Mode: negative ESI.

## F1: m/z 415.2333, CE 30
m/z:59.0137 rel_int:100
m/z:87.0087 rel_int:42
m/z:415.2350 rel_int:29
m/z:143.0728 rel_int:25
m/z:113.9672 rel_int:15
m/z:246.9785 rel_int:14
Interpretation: Composition C21H35O8-; not identified further. Confidence 0.91. It comes off at 12.5 min.

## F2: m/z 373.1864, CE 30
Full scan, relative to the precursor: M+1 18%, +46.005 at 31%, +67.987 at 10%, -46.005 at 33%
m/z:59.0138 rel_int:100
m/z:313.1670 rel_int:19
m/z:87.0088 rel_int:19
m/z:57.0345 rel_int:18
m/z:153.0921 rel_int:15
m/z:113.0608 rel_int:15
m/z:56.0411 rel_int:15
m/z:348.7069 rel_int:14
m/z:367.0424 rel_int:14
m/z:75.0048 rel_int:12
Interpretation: Composition C18H29O8-; not identified further. Confidence 0.98. It comes off at 12.5 min.

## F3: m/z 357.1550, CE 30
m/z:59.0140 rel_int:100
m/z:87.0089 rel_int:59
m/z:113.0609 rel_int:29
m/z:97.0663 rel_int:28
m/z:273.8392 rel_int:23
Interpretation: Fragment formulas: 87.0089 C3H3O3-, 59.0140 C2H3O2-. Composition C17H25O8-; not identified further. Confidence 0.98. It comes off at 12.5 min.

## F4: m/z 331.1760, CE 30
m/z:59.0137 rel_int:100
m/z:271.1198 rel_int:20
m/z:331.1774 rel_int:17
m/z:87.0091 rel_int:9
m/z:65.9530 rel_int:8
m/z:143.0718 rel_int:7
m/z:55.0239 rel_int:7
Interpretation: Composition C16H27O7-; not identified further. Confidence 0.98. It comes off at 12.5 min.

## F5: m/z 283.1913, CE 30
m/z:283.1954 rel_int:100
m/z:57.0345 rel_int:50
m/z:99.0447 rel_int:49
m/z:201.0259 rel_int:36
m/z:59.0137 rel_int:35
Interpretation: Assigned ions: 99.0447 C5H7O2-, 59.0137 C2H3O2-, 57.0345 C3H5O-. Composition C16H27O4-; not identified further. Confidence 0.92. It comes off at 12.5 min.

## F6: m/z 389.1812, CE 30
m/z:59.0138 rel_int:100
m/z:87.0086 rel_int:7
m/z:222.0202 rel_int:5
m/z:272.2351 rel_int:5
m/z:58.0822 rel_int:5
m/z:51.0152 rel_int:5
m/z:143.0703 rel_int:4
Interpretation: Composition C18H29O9-; not identified further. Confidence 0.98. It comes off at 12.5 min.

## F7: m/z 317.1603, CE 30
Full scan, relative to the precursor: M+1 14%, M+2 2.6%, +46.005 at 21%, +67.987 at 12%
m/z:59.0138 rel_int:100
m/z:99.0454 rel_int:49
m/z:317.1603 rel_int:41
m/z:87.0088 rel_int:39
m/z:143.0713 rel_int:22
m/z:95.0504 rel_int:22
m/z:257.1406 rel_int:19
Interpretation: Composition C15H25O7-; not identified further. Confidence 0.92. It comes off at 12.5 min.

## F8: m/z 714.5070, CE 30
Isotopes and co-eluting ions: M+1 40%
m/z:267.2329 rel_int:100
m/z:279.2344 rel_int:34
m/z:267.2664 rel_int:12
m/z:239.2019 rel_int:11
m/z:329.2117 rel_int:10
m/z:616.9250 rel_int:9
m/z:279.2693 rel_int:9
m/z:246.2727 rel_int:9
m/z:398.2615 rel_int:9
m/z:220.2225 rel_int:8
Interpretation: Ion C39H73NO8P-, likely [M-H]- of C39H74NO8P; structure open. Confidence 0.94. It comes off at 12.5 min.

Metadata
Sample origin: Caenorhabditis elegans
MS platform: Thermo Orbitrap ID-X Tribrid
Preparation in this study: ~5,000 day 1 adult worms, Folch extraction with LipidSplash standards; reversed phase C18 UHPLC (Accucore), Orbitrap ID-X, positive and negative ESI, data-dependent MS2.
Sample: method: negative mode lipidomics, C18; medium: NGM plates with OP50, 51 mM NaCl; time: day 1 adult; genotype: osm-8(dr170) mutant; material: whole worms (day 1 adults)
Study: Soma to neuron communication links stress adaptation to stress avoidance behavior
